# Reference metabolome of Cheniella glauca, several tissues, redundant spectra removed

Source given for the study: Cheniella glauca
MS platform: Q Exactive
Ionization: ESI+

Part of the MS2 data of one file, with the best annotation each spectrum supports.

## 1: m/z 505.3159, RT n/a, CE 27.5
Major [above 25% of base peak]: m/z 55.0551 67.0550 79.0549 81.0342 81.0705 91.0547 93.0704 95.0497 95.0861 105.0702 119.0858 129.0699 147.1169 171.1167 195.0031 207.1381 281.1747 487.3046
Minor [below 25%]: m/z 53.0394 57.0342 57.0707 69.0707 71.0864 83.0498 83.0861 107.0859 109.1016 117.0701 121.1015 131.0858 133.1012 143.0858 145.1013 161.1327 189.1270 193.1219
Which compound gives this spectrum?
Composition C29H45O7+; not identified further. Confidence 0.97.

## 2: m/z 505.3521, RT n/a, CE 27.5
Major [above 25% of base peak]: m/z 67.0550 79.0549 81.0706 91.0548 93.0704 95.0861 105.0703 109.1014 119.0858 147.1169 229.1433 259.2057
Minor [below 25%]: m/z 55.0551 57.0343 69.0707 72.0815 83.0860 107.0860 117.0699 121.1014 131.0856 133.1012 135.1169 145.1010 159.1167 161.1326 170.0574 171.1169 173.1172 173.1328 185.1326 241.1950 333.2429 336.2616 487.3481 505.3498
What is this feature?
Peaks explained: 259.2057 C18H27O+, 109.1014 C8H13+, 91.0548 C7H7+, 67.0550 C5H7+. Composition C30H49O6+; not identified further. Confidence 0.99.

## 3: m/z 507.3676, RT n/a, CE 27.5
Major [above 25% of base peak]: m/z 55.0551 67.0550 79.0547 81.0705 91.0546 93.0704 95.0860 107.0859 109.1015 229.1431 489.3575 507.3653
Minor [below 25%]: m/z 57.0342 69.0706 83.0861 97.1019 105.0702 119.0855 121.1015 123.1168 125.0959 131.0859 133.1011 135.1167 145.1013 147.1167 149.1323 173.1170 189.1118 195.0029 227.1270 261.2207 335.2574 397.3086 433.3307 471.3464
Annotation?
Main product ions: 489.3575 C30H49O5+, 109.1015 C8H13+, 95.0860 C7H11+, 93.0704 C7H9+, 81.0705 C6H9+, 67.0550 C5H7+. Composition C30H51O6+; not identified further. Confidence 0.99.

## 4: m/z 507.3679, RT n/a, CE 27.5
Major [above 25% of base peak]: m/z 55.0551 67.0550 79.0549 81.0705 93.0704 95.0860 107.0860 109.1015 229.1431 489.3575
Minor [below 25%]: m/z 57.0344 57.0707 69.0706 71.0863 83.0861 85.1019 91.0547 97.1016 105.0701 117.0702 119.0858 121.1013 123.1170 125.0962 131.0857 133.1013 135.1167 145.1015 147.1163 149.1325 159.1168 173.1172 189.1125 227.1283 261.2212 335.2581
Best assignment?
Peaks explained: 109.1015 C8H13+, 95.0860 C7H11+, 93.0704 C7H9+, 81.0705 C6H9+, 79.0549 C6H7+, 67.0550 C5H7+. Composition C30H51O6+; not identified further. Confidence 0.99.

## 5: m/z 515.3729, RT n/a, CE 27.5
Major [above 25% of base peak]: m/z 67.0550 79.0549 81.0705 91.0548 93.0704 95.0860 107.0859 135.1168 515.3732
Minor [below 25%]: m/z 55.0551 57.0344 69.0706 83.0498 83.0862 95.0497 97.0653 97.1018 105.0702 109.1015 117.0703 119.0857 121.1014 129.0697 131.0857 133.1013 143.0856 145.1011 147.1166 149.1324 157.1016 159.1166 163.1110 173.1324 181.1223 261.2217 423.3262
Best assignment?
Main product ions: 93.0704 C7H9+, 67.0550 C5H7+. Composition C32H51O5+; not identified further. Confidence 0.99.

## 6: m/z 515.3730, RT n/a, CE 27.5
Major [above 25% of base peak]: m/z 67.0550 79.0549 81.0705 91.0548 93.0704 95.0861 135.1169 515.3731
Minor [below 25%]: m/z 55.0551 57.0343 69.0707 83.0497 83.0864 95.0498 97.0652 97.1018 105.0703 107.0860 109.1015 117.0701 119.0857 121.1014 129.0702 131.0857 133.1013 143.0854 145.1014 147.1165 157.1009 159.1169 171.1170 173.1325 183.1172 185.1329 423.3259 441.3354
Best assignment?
Fragment formulas: 93.0704 C7H9+, 67.0550 C5H7+. Composition C32H51O5+; not identified further. Confidence 0.99.

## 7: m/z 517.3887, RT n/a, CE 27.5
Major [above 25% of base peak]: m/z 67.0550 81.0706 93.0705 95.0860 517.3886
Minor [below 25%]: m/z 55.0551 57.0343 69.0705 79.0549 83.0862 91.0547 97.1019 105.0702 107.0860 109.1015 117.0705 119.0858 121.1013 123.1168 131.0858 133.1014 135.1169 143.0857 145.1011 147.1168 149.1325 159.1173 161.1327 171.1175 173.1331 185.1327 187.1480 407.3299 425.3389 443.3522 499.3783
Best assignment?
Main product ions: 95.0860 C7H11+, 93.0705 C7H9+, 81.0706 C6H9+, 67.0550 C5H7+. Composition C32H53O5+; not identified further. Confidence 0.98.

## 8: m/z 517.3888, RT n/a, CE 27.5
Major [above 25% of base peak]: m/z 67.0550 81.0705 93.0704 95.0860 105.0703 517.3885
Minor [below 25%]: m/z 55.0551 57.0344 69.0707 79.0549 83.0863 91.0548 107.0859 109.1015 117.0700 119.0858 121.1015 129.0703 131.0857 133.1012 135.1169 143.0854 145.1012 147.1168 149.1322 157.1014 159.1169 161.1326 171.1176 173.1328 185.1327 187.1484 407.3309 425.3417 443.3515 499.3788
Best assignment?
Fragment formulas: 119.0858 C9H11+, 105.0703 C8H9+, 95.0860 C7H11+, 93.0704 C7H9+, 81.0705 C6H9+, 67.0550 C5H7+. Composition C32H53O5+; not identified further. Confidence 0.98.

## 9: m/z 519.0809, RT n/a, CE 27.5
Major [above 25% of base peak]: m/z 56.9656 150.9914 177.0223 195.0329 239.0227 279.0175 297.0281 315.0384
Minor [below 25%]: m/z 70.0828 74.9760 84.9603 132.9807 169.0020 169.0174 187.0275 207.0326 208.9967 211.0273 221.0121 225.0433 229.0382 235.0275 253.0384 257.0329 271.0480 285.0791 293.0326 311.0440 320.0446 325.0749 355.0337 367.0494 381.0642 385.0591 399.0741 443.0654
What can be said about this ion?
Not annotated.

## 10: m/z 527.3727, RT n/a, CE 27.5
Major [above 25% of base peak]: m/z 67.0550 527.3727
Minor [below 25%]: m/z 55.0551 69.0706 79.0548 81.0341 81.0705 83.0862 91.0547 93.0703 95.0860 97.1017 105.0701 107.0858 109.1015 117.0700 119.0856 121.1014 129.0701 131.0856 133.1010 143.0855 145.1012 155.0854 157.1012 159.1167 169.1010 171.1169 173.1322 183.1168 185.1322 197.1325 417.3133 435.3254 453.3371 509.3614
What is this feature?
Main product ions: 81.0705 C6H9+, 67.0550 C5H7+. Composition C33H51O5+; not identified further. Confidence 0.97.

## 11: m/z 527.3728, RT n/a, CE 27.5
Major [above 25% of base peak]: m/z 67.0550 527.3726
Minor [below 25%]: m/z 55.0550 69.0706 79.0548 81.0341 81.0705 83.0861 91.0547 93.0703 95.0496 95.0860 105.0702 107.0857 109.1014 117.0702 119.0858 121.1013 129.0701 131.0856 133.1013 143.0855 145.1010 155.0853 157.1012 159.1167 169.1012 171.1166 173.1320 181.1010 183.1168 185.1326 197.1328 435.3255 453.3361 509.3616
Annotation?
Fragments: 93.0703 C7H9+, 81.0705 C6H9+, 79.0548 C6H7+, 67.0550 C5H7+. Composition C33H51O5+; not identified further. Confidence 0.97.

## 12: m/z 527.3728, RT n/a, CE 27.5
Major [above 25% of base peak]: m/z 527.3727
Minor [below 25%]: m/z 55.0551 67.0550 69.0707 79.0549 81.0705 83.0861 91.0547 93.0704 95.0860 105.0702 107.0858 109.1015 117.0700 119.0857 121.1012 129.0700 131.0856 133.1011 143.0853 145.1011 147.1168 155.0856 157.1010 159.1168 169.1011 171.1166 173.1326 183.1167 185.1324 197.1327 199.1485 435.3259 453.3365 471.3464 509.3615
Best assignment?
Main product ions: 93.0704 C7H9+, 81.0705 C6H9+, 79.0549 C6H7+, 67.0550 C5H7+. Composition C33H51O5+; not identified further. Confidence 0.97.

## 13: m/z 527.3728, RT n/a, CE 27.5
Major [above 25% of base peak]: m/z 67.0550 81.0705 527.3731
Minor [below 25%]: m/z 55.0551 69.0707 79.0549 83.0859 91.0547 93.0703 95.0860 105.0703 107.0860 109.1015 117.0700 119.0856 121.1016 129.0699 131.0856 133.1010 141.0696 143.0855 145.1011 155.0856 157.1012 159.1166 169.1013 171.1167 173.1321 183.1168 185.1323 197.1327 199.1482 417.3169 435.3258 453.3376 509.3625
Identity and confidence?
Fragment formulas: 131.0856 C10H11+, 81.0705 C6H9+, 67.0550 C5H7+. Composition C33H51O5+; not identified further. Confidence 0.97.

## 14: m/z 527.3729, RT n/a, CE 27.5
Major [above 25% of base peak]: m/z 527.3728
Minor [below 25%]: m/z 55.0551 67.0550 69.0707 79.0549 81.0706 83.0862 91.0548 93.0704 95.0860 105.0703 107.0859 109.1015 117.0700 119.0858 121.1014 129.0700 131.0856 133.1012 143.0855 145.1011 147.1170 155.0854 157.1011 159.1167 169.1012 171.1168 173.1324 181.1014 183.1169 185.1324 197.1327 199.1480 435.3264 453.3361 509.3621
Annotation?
Fragments: 435.3264 C30H43O2+, 131.0856 C10H11+, 81.0706 C6H9+, 67.0550 C5H7+. Composition C33H51O5+; not identified further. Confidence 0.97.

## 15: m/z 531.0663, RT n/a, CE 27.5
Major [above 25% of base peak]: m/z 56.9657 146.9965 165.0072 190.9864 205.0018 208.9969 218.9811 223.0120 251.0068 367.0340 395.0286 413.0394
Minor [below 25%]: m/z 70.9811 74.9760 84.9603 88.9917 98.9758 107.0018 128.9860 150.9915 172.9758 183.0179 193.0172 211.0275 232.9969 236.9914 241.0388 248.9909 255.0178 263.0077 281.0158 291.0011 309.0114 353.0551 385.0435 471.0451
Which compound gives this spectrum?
No confident match or formula.

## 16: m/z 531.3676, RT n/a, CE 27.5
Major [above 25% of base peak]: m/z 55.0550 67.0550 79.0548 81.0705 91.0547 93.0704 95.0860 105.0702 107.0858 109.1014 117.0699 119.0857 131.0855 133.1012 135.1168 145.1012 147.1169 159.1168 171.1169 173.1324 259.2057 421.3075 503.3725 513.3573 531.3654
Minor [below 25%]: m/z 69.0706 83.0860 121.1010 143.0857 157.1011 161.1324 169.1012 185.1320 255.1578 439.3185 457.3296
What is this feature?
Composition C32H51O6+; not identified further. Confidence 0.96.

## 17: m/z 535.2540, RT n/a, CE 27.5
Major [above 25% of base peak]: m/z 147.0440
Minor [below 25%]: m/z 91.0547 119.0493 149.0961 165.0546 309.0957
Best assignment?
No confident match or formula.

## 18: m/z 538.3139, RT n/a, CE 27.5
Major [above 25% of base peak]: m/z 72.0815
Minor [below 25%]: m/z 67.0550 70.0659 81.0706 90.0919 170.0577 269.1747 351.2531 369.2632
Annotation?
No annotation.
